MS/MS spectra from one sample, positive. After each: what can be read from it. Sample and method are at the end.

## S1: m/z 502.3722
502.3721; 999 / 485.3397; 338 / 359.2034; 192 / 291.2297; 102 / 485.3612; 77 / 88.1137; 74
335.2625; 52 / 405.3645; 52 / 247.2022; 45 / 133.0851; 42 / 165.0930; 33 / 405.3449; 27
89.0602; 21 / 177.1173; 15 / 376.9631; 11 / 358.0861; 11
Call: Unknown. RT = 1.5 min

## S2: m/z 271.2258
253.2164; 999 (C16H29O2+) / 271.2276; 455 (C16H31O3+ (precursor)) / 135.1160; 129 (C10H15+) / 111.1178; 117 (C8H15+) / 95.0856; 81 (C7H11+) / 81.0671; 75
123.1149; 61
Call: Ion formula C16H31O3+; adduct and structure open. Confidence 1.00. RT = 0.6 min

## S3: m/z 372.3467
372.3466; 999 (C22H46NO3+ (precursor)) / 283.2634; 914 (C18H35O2+) / 355.1093; 348 / 327.2035; 103 / 355.1971; 103 / 133.0861; 64
356.0727; 30
Call: Ion formula C22H46NO3+; adduct and structure open. Confidence 0.97. RT = 2.1 min.
Chance of each structure for C22H46NO3 [M]+: 2-hexadecanoyloxyethyl-(2-hydroxyethyl)-dimethylazanium, CCCCCCCCCCCCCCCC(=O)OCC[N+](C)(C)CCO: 30% | something else: 70%

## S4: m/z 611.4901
295.1942; 999 / 551.4324; 850 (C32H60N2O3P+) / 611.4844; 74 / 355.2211; 63
Call: C35H68N2O4P+ fits the precursor and fragments; [M+H]+ of C35H67N2O4P. Structure not assigned. RT = 2.2 min

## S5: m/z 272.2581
272.2583; 999 (C16H34NO2+ (precursor)) / 212.2368; 807 (C14H30N+) / 87.0438; 185 (C4H7O2+) / 230.2418; 99 / 255.1279; 42 / 255.2316; 42 (C16H31O2+)
88.1147; 37 / 171.0833; 34 / 170.1173; 34
Call: C16H34NO2+; most likely C16H33NO2 as [M+H]+. No structure assigned. Confidence 0.96. RT = 1.3 min.
Chance of each structure for C16H33NO2 [M+H]+: CCCCCCCCCCCCNCCOC(C)=O (in silico): 13% | something else: 87%

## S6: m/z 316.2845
281.2483; 999 (C18H33O2+) / 299.2597; 801 (C18H35O3+) / 316.2843; 252 (C18H38NO3+ (precursor)) / 263.2374; 205 (C18H31O+) / 245.2257; 180 (C18H29+) / 109.1001; 104
95.0851; 91 (C7H11+) / 137.1334; 82 (C10H17+) / 155.1426; 79 (C10H19O+) / 97.0974; 66 / 81.0729; 53 / 235.2461; 50
139.1511; 47 / 133.1048; 46 / 83.0846; 46 (C6H11+) / 161.1329; 38 / 253.2555; 37 / 111.1176; 35
155.1072; 33 / 235.2320; 31
Call: Ion formula C18H38NO3+; adduct and structure open. Confidence 1.00. RT = 1.1 min

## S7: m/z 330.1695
149.0233; 999 (C8H5O3+) / 313.1426; 852 (C19H21O4+) / 91.0556; 559 / 205.0851; 341 (C12H13O3+) / 239.0721; 73 / 121.0322; 56
Call: Benzyl butyl phthalate, CCCCOC(=O)c1ccccc1C(=O)OCc1ccccc1 or a close isomer (C19H20O4, [M+NH4]+). Confidence 0.99. RT = 1.1 min.
Chance of each structure for C19H20O4 [M+NH4]+: Benzyl butyl phthalate, CCCCOC(=O)c1ccccc1C(=O)OCc1ccccc1: 99% | something else: 1%

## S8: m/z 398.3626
100.1121; 999 (C6H14N+) / 398.3684; 383 / 338.2066; 276 / 100.1340; 205 / 88.1153; 180 / 149.1356; 94
Call: Ion formula C24H48NO3+; adduct and structure open. Confidence 0.90. RT = 1.0 min

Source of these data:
Run details: run type: pooled QC; method: QTOF positive mode
Title: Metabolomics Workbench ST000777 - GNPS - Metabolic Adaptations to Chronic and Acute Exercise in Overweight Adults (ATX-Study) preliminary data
Keywords: Metabolomics Workbench, ST000777, MS analysis
MassIVE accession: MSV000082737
